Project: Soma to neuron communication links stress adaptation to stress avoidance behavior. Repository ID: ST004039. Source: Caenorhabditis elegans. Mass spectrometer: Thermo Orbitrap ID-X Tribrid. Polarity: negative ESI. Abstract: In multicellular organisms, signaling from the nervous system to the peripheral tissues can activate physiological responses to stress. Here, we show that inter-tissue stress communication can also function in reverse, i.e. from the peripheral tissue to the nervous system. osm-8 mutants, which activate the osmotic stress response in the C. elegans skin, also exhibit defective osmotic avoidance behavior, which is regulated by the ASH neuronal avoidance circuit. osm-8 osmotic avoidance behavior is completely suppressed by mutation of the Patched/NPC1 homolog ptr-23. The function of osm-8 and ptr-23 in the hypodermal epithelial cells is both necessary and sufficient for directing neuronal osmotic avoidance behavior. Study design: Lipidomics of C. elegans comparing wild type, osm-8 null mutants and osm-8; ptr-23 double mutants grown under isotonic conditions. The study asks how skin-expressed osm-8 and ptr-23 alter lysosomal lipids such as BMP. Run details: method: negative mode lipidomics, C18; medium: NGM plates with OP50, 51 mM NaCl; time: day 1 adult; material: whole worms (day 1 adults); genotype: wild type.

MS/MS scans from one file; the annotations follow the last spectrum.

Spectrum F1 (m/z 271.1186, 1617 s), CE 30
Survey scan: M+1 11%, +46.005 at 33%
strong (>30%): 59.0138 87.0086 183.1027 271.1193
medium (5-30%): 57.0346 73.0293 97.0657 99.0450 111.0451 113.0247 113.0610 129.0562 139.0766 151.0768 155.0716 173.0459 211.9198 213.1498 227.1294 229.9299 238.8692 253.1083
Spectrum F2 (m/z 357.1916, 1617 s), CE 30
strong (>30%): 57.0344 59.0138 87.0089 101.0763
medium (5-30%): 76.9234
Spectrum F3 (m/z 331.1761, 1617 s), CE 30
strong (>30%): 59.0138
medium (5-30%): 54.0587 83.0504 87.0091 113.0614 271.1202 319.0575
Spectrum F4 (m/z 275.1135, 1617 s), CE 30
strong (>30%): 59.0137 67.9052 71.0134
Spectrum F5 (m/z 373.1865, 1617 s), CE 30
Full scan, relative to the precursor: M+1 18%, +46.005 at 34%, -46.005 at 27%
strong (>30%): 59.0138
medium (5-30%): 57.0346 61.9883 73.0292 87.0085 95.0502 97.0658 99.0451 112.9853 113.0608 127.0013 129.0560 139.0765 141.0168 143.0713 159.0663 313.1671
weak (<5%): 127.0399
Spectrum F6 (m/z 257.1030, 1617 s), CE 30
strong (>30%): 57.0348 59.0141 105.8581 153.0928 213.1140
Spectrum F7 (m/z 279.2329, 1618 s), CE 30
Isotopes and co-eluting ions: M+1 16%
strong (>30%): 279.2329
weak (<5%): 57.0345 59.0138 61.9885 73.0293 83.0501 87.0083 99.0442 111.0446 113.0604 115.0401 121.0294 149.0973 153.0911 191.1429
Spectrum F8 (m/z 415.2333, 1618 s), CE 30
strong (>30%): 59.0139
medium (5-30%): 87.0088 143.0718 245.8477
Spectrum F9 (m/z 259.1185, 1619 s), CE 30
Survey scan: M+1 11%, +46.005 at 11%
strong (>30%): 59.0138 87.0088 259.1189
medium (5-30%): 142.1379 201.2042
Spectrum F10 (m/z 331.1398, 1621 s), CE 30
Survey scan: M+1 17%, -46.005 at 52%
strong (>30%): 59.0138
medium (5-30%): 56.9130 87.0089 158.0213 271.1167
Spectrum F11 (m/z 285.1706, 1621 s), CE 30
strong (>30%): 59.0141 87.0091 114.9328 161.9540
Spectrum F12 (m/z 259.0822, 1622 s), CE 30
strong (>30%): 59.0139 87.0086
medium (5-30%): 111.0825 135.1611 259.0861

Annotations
F1 (271.1186): Composition C13H19O6-; not identified further. (p = 0.98)
F2 (357.1916): Composition C18H29O7-; not identified further.
F3 (331.1761): Composition C16H27O7-; not identified further.
F4 (275.1135): Composition C12H19O7-; not identified further. (p = 0.91).
Possible structures for C11H18O5 [M+HCOO]- (probability): 2-hex-5-ynoxy-5-(hydroxymethyl)oxolane-3,4-diol, C#CCCCCOC1OC(CO)C(O)C1O, p=0.18 | not listed, p=0.82
F5 (373.1865): Composition C18H29O8-; not identified further.
F6 (257.1030): Composition C12H17O6-; not identified further.
F7 (279.2329): Composition C18H31O2-; not identified further. (p = 0.98)
F8 (415.2333): Composition C21H35O8-; not identified further. (p = 0.92)
F9 (259.1185): Composition C12H19O6-; not identified further. (p = 0.97).
Possible structures for C12H20O6 [M-H]- (probability): 8-[(2S,4S)-2,4-dihydroxy-3-oxooxolan-2-yl]octanoic acid, O=C(O)CCCCCCCC1(O)OCC(O)C1=O, p=0.09 | CC(=O)OCCCC(O)CC1CC(O)CC(=O)O1, p=0.06 | not listed, p=0.85
F10 (331.1398): Composition C15H23O8-; not identified further.
F11 (285.1706): Composition C15H25O5-; not identified further. (p = 0.92)
F12 (259.0822): Composition C11H15O7-; not identified further.
